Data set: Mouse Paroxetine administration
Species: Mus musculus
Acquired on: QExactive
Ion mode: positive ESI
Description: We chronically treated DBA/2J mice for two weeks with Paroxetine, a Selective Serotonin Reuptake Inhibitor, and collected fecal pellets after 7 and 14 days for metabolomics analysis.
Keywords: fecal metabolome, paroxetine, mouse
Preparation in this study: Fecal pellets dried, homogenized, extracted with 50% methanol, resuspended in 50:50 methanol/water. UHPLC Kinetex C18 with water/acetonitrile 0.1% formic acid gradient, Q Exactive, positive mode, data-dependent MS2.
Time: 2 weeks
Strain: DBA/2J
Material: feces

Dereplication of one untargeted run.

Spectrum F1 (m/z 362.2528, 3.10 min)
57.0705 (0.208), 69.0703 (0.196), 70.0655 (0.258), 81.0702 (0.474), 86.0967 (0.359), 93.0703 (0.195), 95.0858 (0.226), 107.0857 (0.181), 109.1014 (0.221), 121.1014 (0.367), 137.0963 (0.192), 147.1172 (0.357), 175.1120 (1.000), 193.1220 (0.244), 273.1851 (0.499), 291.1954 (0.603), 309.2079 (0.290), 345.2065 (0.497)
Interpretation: The ion is C18H36NO6+.
Annotated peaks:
57.0705 = C4H9+
69.0703 = C5H9+
81.0702 = C6H9+
93.0703 = C7H9+
95.0858 = C7H11+
107.0857 = C8H11+
109.1014 = C8H13+
121.1014 = C9H13+
137.0963 = C9H13O+
147.1172 = C11H15+
175.1120 = C12H15O+ loss of C6H21NO5
193.1220 = C12H17O2+ loss of C6H19NO4
273.1851 = C18H25O2+ loss of H11NO4
291.1954 = C18H27O3+ loss of H9NO3
309.2079 = C18H29O4+ loss of 2 H2O + NH3

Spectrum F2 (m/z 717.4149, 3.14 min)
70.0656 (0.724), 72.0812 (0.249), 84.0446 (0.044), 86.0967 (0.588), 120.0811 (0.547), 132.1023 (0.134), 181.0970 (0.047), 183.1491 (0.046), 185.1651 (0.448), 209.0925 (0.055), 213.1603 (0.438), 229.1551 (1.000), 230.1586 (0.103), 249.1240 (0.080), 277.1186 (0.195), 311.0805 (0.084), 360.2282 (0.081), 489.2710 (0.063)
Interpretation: Ion C36H57N6O9+, likely [M+H]+ of C36H56N6O9; structure open. Class: Polypeptides.
Annotated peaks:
70.0656 = C4H8N+
72.0812 = C4H10N+
84.0446 = C4H6NO+
86.0967 = C5H12N+
132.1023 = C6H14NO2+
181.0970 = C9H13N2O2+
183.1491 = C10H19N2O+
185.1651 = C10H21N2O+
209.0925 = C10H13N2O3+
213.1603 = C11H21N2O2+
229.1551 = C11H21N2O3+
249.1240 = C13H17N2O3+
360.2282 = C20H30N3O3+
489.2710 = C25H37N4O6+

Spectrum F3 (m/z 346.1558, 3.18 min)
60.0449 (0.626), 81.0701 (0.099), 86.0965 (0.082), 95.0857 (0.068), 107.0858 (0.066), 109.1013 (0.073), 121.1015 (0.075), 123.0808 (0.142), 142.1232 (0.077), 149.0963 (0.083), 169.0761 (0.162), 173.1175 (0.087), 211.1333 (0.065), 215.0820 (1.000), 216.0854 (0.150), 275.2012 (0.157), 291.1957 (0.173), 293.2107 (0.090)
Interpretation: Ion C21H20N3O2+, likely [M+H]+ of C21H19N3O2; structure open.
Possible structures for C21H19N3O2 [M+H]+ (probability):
0.48 O=C(O)C1Cc2c([nH]c3ccccc23)C(Cc2c[nH]c3ccccc23)N1
0.07 O=C(O)C1Cc2c([nH]c3ccccc23)C(Cc2cc3ccccc3[nH]2)N1
0.03 O=C1NC(Cc2c[nH]c3ccccc23)C(=O)N2Cc3ccccc3CC12
0.42 other
Annotated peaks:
60.0449 = C2H6NO+
81.0701 = C6H9+
86.0965 = C5H12N+
95.0857 = C7H11+
107.0858 = C8H11+
109.1013 = C8H13+
121.1015 = C9H13+
123.0808 = C8H11O+
149.0963 = C10H13O+ loss of C11H7N3O
169.0761 = C11H9N2+ loss of C10H11NO2
215.0820 = C12H11N2O2+ loss of C9H9N

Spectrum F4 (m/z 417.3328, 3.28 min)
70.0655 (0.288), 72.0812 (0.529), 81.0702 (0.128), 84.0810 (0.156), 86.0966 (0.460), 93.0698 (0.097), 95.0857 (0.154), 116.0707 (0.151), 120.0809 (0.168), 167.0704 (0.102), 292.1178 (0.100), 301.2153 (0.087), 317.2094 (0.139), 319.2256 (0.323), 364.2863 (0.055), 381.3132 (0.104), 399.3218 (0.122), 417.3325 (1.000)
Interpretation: The ion is C22H45N2O5+.
Annotated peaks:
70.0655 = C4H8N+
72.0812 = C4H10N+
81.0702 = C6H9+
84.0810 = C5H10N+
86.0966 = C5H12N+
93.0698 = C7H9+
95.0857 = C7H11+
116.0707 = C5H10NO2+
167.0704 = C9H11O3+
364.2863 = C22H38NO3+ loss of 2 H2O + NH3
381.3132 = C22H41N2O3+ loss of 2 H2O
399.3218 = C22H43N2O4+ loss of H2O
417.3325 = precursor

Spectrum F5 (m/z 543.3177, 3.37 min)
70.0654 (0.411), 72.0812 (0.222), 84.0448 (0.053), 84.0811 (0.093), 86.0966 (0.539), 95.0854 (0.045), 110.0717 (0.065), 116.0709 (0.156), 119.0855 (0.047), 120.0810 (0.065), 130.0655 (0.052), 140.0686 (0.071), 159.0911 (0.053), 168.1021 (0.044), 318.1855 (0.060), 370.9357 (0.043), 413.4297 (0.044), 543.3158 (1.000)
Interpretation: The ion is C29H43N4O6+. Another ion of the same compound would help confirm this.
Annotated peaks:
70.0654 = C4H8N+
72.0812 = C4H10N+
84.0448 = C4H6NO+
84.0811 = C5H10N+
86.0966 = C5H12N+
95.0854 = C7H11+
110.0717 = C5H8N3+
116.0709 = C5H10NO2+
119.0855 = C9H11+
130.0655 = C9H8N+
140.0686 = C5H8N4O+•
159.0911 = C10H11N2+
168.1021 = C9H14NO2+
318.1855 = C22H24NO+
543.3158 = precursor

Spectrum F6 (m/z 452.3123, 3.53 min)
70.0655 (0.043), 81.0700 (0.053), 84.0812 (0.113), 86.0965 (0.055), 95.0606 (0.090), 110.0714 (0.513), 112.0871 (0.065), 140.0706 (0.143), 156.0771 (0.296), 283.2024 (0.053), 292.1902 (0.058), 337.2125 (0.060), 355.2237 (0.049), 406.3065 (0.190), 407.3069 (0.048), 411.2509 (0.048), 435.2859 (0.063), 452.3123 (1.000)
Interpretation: Ion C24H42N3O5+, likely [M+H]+ of C24H41N3O5; structure open.
Possible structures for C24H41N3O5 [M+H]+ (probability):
0.14 O=C(O)CCCCCCCCCCCCCCCCC(=O)NC(Cc1cnc[nH]1)C(=O)O (in silico)
0.05 O=C(CCCCCCCC1OC1CCCCCCCCO)NC(Cc1cnc[nH]1)C(=O)O (in silico)
0.81 other
Annotated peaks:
70.0655 = C4H8N+
81.0700 = C6H9+
84.0812 = C5H10N+
86.0965 = C5H12N+
95.0606 = C5H7N2+
110.0714 = C5H8N3+
112.0871 = C5H10N3+
140.0706 = C7H10NO2+
156.0771 = C6H10N3O2+
283.2024 = C15H27N2O3+ loss of C9H15NO2
292.1902 = C17H26NO3+ loss of C7H16N2O2
337.2125 = C18H29N2O4+ loss of C6H13NO
355.2237 = C18H31N2O5+ loss of C6H11N
406.3065 = C23H40N3O3+ loss of CH2O2
435.2859 = C24H39N2O5+ loss of NH3
452.3123 = precursor

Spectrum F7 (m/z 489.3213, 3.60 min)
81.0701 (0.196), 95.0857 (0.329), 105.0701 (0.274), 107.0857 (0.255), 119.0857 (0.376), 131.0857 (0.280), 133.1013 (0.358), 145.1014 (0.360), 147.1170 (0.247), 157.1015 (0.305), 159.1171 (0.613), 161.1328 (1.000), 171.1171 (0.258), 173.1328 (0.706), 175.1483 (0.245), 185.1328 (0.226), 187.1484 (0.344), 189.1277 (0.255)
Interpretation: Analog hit: ilexgeninA | CC1CCC2(C(=O)O)CCC3(C)C(=CCC4C5(C)CCC(O)C(C)(C(=O)O)C5CCC43C)C2C1(C)O | [M+H]+ | delta -14.0157 | -CH2. That gives C29H44O6 ([M+H]+). Treat the relationship as a lead only.
Annotated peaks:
81.0701 = C6H9+
95.0857 = C7H11+
105.0701 = C8H9+
107.0857 = C8H11+
119.0857 = C9H11+
131.0857 = C10H11+
133.1013 = C10H13+
145.1014 = C11H13+
147.1170 = C11H15+
157.1015 = C12H13+
159.1171 = C12H15+
161.1328 = C12H17+
171.1171 = C13H15+
173.1328 = C13H17+
175.1483 = C13H19+
185.1328 = C14H17+
187.1484 = C14H19+

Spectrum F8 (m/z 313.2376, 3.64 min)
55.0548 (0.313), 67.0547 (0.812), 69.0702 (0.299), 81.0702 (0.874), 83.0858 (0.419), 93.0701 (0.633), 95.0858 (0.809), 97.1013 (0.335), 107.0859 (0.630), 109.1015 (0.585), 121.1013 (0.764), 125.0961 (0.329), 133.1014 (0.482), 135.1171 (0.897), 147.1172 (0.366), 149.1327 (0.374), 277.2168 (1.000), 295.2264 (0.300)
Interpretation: The ion is C18H33O4+.
Annotated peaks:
55.0548 = C4H7+
67.0547 = C5H7+
69.0702 = C5H9+
81.0702 = C6H9+
83.0858 = C6H11+
93.0701 = C7H9+
95.0858 = C7H11+
97.1013 = C7H13+
107.0859 = C8H11+
109.1015 = C8H13+
121.1013 = C9H13+ loss of C9H20O4
125.0961 = C8H13O+ loss of C10H20O3
133.1014 = C10H13+ loss of C8H20O4
135.1171 = C10H15+ loss of C8H18O4
147.1172 = C11H15+ loss of C7H18O4
149.1327 = C11H17+ loss of C7H16O4
277.2168 = C18H29O2+ loss of 2 H2O
295.2264 = C18H31O3+ loss of H2O

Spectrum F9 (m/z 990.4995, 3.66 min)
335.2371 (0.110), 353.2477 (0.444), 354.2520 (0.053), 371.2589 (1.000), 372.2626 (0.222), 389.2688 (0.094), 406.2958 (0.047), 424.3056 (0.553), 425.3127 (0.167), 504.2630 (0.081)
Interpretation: No annotation.

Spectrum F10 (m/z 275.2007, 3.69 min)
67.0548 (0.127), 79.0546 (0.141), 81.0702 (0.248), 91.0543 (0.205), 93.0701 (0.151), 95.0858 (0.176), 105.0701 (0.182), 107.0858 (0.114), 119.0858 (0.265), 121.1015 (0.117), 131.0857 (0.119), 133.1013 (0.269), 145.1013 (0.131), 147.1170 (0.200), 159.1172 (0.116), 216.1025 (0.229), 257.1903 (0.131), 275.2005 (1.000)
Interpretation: Level 4: C18H27O2+.
Annotated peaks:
67.0548 = C5H7+
79.0546 = C6H7+ loss of C12H20O2
81.0702 = C6H9+ loss of C12H18O2
91.0543 = C7H7+ loss of C11H20O2
93.0701 = C7H9+ loss of C11H18O2
95.0858 = C7H11+ loss of C11H16O2
105.0701 = C8H9+ loss of C10H18O2
107.0858 = C8H11+ loss of C10H16O2
119.0858 = C9H11+ loss of C9H16O2
121.1015 = C9H13+ loss of C9H14O2
131.0857 = C10H11+ loss of C8H16O2
133.1013 = C10H13+ loss of C8H14O2
145.1013 = C11H13+ loss of C7H14O2
147.1170 = C11H15+ loss of C7H12O2
159.1172 = C12H15+ loss of C6H12O2
257.1903 = C18H25O+ loss of H2O
275.2005 = precursor

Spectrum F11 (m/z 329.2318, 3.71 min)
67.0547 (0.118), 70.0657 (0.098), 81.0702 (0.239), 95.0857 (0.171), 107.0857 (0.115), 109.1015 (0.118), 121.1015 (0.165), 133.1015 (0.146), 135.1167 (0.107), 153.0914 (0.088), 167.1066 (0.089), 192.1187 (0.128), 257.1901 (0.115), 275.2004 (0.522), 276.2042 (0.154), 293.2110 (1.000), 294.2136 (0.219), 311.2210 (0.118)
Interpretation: The ion is C18H33O5+. Class: Fatty Acyls.
Annotated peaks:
67.0547 = C5H7+
81.0702 = C6H9+
95.0857 = C7H11+
107.0857 = C8H11+
109.1015 = C8H13+
121.1015 = C9H13+
133.1015 = C10H13+ loss of C8H20O5
135.1167 = C10H15+ loss of C8H18O5
153.0914 = C9H13O2+ loss of C9H20O3
167.1066 = C10H15O2+ loss of C8H18O3
257.1901 = C18H25O+ loss of H8O4
275.2004 = C18H27O2+ loss of 3 H2O
293.2110 = C18H29O3+ loss of 2 H2O
311.2210 = C18H31O4+ loss of H2O

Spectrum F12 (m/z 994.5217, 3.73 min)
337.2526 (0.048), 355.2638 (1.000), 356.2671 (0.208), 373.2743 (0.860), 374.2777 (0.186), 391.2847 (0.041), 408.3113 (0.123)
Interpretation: The ion is C48H84NO16S2+. Another ion of the same compound would help confirm this.
Annotated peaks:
337.2526 = C24H33O+
355.2638 = C24H35O2+
373.2743 = C24H37O3+
391.2847 = C24H39O4+
408.3113 = C24H42NO4+

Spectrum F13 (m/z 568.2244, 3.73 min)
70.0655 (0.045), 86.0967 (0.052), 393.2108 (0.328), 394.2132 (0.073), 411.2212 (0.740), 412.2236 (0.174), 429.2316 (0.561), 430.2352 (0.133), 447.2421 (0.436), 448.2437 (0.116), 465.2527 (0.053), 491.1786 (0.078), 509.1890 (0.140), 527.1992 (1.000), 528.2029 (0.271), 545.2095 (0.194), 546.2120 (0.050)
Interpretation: Unassigned.

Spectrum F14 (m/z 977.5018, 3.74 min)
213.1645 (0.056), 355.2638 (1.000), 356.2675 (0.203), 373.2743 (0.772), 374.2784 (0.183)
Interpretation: The ion is C48H81O16S2+. Class: Steroids and steroid derivatives.
Possible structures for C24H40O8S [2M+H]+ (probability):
0.13 Cholic acid 3-sulfate, CC(CCC(=O)O)C1CCC2C3C(O)CC4CC(OS(=O)(=O)O)CCC4(C)C3CC(O)C12C
0.87 other
Annotated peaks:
213.1645 = C16H21+
355.2638 = C24H35O2+
373.2743 = C24H37O3+

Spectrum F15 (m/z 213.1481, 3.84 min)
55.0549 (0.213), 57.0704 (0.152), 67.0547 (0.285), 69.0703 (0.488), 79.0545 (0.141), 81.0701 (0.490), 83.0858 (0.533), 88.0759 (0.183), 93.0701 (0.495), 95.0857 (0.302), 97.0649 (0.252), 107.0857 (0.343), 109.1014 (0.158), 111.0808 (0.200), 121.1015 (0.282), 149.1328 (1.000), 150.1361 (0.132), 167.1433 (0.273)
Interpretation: The ion is C12H21O3+.
Annotated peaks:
55.0549 = C4H7+ loss of C8H14O3
57.0704 = C4H9+ loss of C8H12O3
67.0547 = C5H7+ loss of C7H14O3
69.0703 = C5H9+ loss of C7H12O3
79.0545 = C6H7+ loss of C6H14O3
81.0701 = C6H9+ loss of C6H12O3
83.0858 = C6H11+ loss of C6H10O3
93.0701 = C7H9+ loss of C5H12O3
95.0857 = C7H11+ loss of C5H10O3
97.0649 = C6H9O+ loss of C6H12O2
107.0857 = C8H11+ loss of C4H10O3
109.1014 = C8H13+ loss of C4H8O3
111.0808 = C7H11O+ loss of C5H10O2
121.1015 = C9H13+ loss of C3H8O3
149.1328 = C11H17+ loss of CH2O2 + H2O
167.1433 = C11H19O+ loss of CH2O2

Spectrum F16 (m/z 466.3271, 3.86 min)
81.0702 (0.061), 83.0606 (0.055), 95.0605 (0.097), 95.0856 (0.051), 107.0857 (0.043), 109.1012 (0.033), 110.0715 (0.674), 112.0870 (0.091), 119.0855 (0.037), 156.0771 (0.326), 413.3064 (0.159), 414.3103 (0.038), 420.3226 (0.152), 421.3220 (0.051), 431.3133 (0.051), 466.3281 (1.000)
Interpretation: Ion formula probably C25H44N3O5+.
Possible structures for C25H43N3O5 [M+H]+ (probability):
0.10 O=C(O)CCCCCCCCCCCCCCCCCC(=O)NC(Cc1cnc[nH]1)C(=O)O (in silico)
0.90 other
Annotated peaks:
81.0702 = C6H9+
83.0606 = C4H7N2+
95.0605 = C5H7N2+
95.0856 = C7H11+
107.0857 = C8H11+
109.1012 = C8H13+
110.0715 = C5H8N3+
112.0870 = C5H10N3+
119.0855 = C9H11+
156.0771 = C6H10N3O2+
413.3064 = C25H39N3O2+•
420.3226 = C24H42N3O3+ loss of CH2O2
466.3281 = precursor

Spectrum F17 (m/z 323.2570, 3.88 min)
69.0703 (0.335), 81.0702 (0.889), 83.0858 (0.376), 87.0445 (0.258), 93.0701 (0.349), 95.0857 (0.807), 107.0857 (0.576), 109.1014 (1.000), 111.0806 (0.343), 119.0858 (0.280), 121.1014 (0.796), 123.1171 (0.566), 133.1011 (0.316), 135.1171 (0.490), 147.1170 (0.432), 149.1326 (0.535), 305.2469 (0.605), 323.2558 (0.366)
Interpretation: The ion is C20H35O3+.
Annotated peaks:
69.0703 = C5H9+
81.0702 = C6H9+
83.0858 = C6H11+
87.0445 = C4H7O2+
93.0701 = C7H9+
95.0857 = C7H11+
107.0857 = C8H11+
109.1014 = C8H13+
111.0806 = C7H11O+
119.0858 = C9H11+
121.1014 = C9H13+
123.1171 = C9H15+
133.1011 = C10H13+ loss of C10H22O3
135.1171 = C10H15+ loss of C10H20O3
147.1170 = C11H15+ loss of C9H20O3
149.1326 = C11H17+ loss of C9H18O3
305.2469 = C20H33O2+ loss of H2O
323.2558 = precursor

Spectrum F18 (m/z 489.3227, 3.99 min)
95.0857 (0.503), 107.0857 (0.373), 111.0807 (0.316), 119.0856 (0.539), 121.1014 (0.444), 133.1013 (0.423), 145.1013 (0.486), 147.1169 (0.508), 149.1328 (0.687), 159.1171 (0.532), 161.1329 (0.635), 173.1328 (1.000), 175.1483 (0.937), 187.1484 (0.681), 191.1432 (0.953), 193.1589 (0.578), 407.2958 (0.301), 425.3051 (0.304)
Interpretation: Ion C29H45O6+, likely [M+H]+ of C29H44O6; structure open.
Possible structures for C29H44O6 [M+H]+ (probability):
0.16 CC1(C)CCC2(C(=O)O)CCC3=C(CCC4C3(C)CCC3C4(C)CC(O)C(O)C3(C)C(=O)O)C2C1
0.84 other
Annotated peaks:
95.0857 = C7H11+
107.0857 = C8H11+
111.0807 = C7H11O+
119.0856 = C9H11+
121.1014 = C9H13+
133.1013 = C10H13+
145.1013 = C11H13+
147.1169 = C11H15+
149.1328 = C11H17+
159.1171 = C12H15+
161.1329 = C12H17+
173.1328 = C13H17+
175.1483 = C13H19+
187.1484 = C14H19+
191.1432 = C13H19O+
193.1589 = C13H21O+
407.2958 = C28H39O2+ loss of CH6O4
425.3051 = C28H41O3+ loss of CH2O2 + H2O

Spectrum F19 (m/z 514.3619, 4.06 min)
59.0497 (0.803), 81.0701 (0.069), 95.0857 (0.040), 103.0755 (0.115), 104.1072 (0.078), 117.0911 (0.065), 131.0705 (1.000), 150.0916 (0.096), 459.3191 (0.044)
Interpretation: Ion C24H52NO10+, likely [M+NH4]+ of C24H48O10; structure open.
Possible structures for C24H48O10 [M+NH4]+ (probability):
0.16 CC(O)COC(C)COC(C)COC(C)COC(C)COC(C)COC(C)COC(C)C(=O)O (in silico)
0.08 CC(O)COC(C)COC(C)COC(C)C(=O)OC(C)COC(C)COC(C)COC(C)CO
0.04 CC(O)COC(C)COC(C)COC(C)COC(C)COC(C)COC(C)COCCC(=O)O
0.72 other
Annotated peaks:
59.0497 = C3H7O+
81.0701 = C6H9+
95.0857 = C7H11+
103.0755 = C5H11O2+
117.0911 = C6H13O2+
131.0705 = C6H11O3+
150.0916 = C9H12NO+

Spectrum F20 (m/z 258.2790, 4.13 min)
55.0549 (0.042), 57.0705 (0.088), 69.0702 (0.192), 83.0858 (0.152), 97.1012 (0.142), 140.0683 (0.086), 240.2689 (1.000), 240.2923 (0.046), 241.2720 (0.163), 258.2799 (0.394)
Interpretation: Ion C16H36NO+, likely [M+H]+ of C16H35NO; structure open.
Possible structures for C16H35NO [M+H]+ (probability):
0.22 1-aminohexadecan-2-ol, CCCCCCCCCCCCCCC(O)CN
0.03 CCCCCCCCCCCCC(O)CCCN (in silico)
0.75 other
Annotated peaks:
55.0549 = C4H7+
57.0705 = C4H9+
69.0702 = C5H9+ loss of C11H27NO
83.0858 = C6H11+ loss of C10H25NO
97.1012 = C7H13+ loss of C9H23NO
240.2689 = C16H34N+ loss of H2O
258.2799 = precursor

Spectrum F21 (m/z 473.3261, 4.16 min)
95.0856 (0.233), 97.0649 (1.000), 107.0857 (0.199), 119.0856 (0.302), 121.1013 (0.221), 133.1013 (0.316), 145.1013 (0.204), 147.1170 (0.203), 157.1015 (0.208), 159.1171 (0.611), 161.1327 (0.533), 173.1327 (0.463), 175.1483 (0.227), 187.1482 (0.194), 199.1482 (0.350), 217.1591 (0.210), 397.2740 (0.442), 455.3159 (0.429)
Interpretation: The ion is C29H45O5+.
Annotated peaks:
95.0856 = C7H11+
97.0649 = C6H9O+
107.0857 = C8H11+
119.0856 = C9H11+
121.1013 = C9H13+
133.1013 = C10H13+
145.1013 = C11H13+
147.1170 = C11H15+
157.1015 = C12H13+
159.1171 = C12H15+
161.1327 = C12H17+
173.1327 = C13H17+
175.1483 = C13H19+
187.1482 = C14H19+
199.1482 = C15H19+
217.1591 = C15H21O+
397.2740 = C26H37O3+ loss of C3H8O2
455.3159 = C29H43O4+ loss of H2O

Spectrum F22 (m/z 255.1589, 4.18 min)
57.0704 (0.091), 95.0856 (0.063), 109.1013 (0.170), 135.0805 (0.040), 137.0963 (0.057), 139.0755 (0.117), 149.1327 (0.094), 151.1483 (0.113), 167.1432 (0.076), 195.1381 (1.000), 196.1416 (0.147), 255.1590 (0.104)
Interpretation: Ion C14H23O4+, likely [M+H]+ of C14H22O4; structure open.
Annotated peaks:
57.0704 = C4H9+ loss of C10H14O4
95.0856 = C7H11+ loss of C7H12O4
109.1013 = C8H13+ loss of C6H10O4
135.0805 = C9H11O+ loss of C5H12O3
137.0963 = C9H13O+ loss of C5H10O3
139.0755 = C8H11O2+ loss of C6H12O2
149.1327 = C11H17+ loss of C3H6O4
151.1483 = C11H19+ loss of C3H4O4
167.1432 = C11H19O+ loss of C3H4O3
195.1381 = C12H19O2+ loss of C2H4O2
255.1590 = precursor

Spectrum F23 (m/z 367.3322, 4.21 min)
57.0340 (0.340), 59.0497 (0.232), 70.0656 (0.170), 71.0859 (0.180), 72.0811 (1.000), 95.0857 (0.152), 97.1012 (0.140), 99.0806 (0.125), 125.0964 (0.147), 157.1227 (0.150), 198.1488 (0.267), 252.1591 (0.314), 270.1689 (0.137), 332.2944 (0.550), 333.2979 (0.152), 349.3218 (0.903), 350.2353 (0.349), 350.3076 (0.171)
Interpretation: Unassigned.

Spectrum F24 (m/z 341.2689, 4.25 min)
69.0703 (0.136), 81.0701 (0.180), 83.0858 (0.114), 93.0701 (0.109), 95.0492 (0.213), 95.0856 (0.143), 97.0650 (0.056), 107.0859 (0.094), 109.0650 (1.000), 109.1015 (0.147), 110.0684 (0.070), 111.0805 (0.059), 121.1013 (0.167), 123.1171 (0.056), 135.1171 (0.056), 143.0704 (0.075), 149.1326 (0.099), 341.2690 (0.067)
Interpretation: The ion is C20H37O4+.
Annotated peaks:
69.0703 = C5H9+
81.0701 = C6H9+
83.0858 = C6H11+
93.0701 = C7H9+
95.0492 = C6H7O+
95.0856 = C7H11+
97.0650 = C6H9O+
107.0859 = C8H11+
109.0650 = C7H9O+
109.1015 = C8H13+
111.0805 = C7H11O+
121.1013 = C9H13+
123.1171 = C9H15+
135.1171 = C10H15+
143.0704 = C7H11O3+ loss of C13H26O
149.1326 = C11H17+ loss of C9H20O4
341.2690 = precursor

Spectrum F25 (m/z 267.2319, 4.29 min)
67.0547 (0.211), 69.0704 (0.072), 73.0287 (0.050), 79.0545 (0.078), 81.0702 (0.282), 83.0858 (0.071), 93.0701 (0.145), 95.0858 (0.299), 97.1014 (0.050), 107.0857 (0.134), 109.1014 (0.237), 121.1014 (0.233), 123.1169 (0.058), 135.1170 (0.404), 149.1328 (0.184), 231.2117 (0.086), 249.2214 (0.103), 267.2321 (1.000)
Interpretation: The ion is C17H31O2+.
Annotated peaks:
67.0547 = C5H7+
69.0704 = C5H9+ loss of C12H22O2
73.0287 = C3H5O2+ loss of C14H26
79.0545 = C6H7+ loss of C11H24O2
81.0702 = C6H9+ loss of C11H22O2
83.0858 = C6H11+ loss of C11H20O2
93.0701 = C7H9+ loss of C10H22O2
95.0858 = C7H11+ loss of C10H20O2
97.1014 = C7H13+ loss of C10H18O2
107.0857 = C8H11+ loss of C9H20O2
109.1014 = C8H13+ loss of C9H18O2
121.1014 = C9H13+ loss of C8H18O2
123.1169 = C9H15+ loss of C8H16O2
135.1170 = C10H15+ loss of C7H16O2
149.1328 = C11H17+ loss of C6H14O2
231.2117 = C17H27+ loss of 2 H2O
249.2214 = C17H29O+ loss of H2O
267.2321 = precursor

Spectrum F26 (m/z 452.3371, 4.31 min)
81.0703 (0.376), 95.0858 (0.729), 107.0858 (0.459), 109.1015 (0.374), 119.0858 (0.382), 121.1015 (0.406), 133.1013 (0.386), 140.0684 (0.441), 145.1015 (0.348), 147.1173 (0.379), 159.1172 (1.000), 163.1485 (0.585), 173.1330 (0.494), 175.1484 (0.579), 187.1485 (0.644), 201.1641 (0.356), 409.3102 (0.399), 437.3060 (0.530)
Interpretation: The ion is C26H46NO5+.
Annotated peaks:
81.0703 = C6H9+
95.0858 = C7H11+
107.0858 = C8H11+
109.1015 = C8H13+
119.0858 = C9H11+
121.1015 = C9H13+
133.1013 = C10H13+
145.1015 = C11H13+
147.1173 = C11H15+
159.1172 = C12H15+
163.1485 = C12H19+
173.1330 = C13H17+
175.1484 = C13H19+
187.1485 = C14H19+
201.1641 = C15H21+

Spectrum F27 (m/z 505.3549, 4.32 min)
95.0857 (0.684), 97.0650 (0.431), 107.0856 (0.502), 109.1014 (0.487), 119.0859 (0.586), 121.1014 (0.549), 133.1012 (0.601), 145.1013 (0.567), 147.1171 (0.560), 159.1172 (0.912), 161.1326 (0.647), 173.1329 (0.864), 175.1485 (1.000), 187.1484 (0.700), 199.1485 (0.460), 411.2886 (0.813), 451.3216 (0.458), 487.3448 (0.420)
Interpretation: Ion C30H49O6+, likely [M+H]+ of C30H48O6; structure open. Class: Prenol lipids.
Possible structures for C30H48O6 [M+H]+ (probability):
0.12 Myrianthic acid, CC1CCC2(C(=O)O)CCC3(C)C(=CCC4C5(C)CC(O)C(O)C(C)(CO)C5CCC43C)C2C1(C)O
0.03 1,2,3,19-Tetrahydroxyurs-12-en-28-oic acid, CC1CCC2(C(=O)O)CCC3(C)C(=CCC4C5(C)C(O)C(O)C(O)C(C)(C)C5CCC43C)C2C1(C)O
0.85 other
Annotated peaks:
95.0857 = C7H11+
97.0650 = C6H9O+
107.0856 = C8H11+
109.1014 = C8H13+
119.0859 = C9H11+
121.1014 = C9H13+
133.1012 = C10H13+
145.1013 = C11H13+
147.1171 = C11H15+
159.1172 = C12H15+
161.1326 = C12H17+
173.1329 = C13H17+
175.1485 = C13H19+
187.1484 = C14H19+
199.1485 = C15H19+
411.2886 = C27H39O3+ loss of C3H10O3
451.3216 = C30H43O3+ loss of 3 H2O
487.3448 = C30H47O5+ loss of H2O

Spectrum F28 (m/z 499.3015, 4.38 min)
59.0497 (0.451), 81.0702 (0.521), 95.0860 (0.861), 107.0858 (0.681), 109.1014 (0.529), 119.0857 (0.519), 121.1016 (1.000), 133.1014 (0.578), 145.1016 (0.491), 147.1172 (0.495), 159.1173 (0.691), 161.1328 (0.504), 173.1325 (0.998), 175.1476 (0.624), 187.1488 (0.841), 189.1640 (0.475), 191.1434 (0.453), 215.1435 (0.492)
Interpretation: The ion is C30H43O6+. Class: Prenol lipids.
Annotated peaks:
59.0497 = C3H7O+
81.0702 = C6H9+
95.0860 = C7H11+
107.0858 = C8H11+
109.1014 = C8H13+
119.0857 = C9H11+
121.1016 = C9H13+
133.1014 = C10H13+
145.1016 = C11H13+
147.1172 = C11H15+
159.1173 = C12H15+
161.1328 = C12H17+
173.1325 = C13H17+
175.1476 = C13H19+
187.1488 = C14H19+
189.1640 = C14H21+
191.1434 = C13H19O+
215.1435 = C15H19O+

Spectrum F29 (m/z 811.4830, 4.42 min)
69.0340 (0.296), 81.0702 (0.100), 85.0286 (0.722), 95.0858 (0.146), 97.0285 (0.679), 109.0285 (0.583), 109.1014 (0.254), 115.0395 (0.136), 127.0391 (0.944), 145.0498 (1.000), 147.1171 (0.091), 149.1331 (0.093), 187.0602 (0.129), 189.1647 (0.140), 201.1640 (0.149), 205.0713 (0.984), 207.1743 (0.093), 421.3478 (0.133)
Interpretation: Ion C43H71O14+, likely [M+H]+ of C43H70O14; structure open. Class: Prenol lipids.
Annotated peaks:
69.0340 = C4H5O+
81.0702 = C6H9+
85.0286 = C4H5O2+
95.0858 = C7H11+
97.0285 = C5H5O2+
109.0285 = C6H5O2+
109.1014 = C8H13+
115.0395 = C5H7O3+
127.0391 = C6H7O3+
145.0498 = C6H9O4+
147.1171 = C11H15+
149.1331 = C11H17+
187.0602 = C8H11O5+
189.1647 = C14H21+
201.1640 = C15H21+
205.0713 = C8H13O6+
207.1743 = C14H23O+
421.3478 = C30H45O+
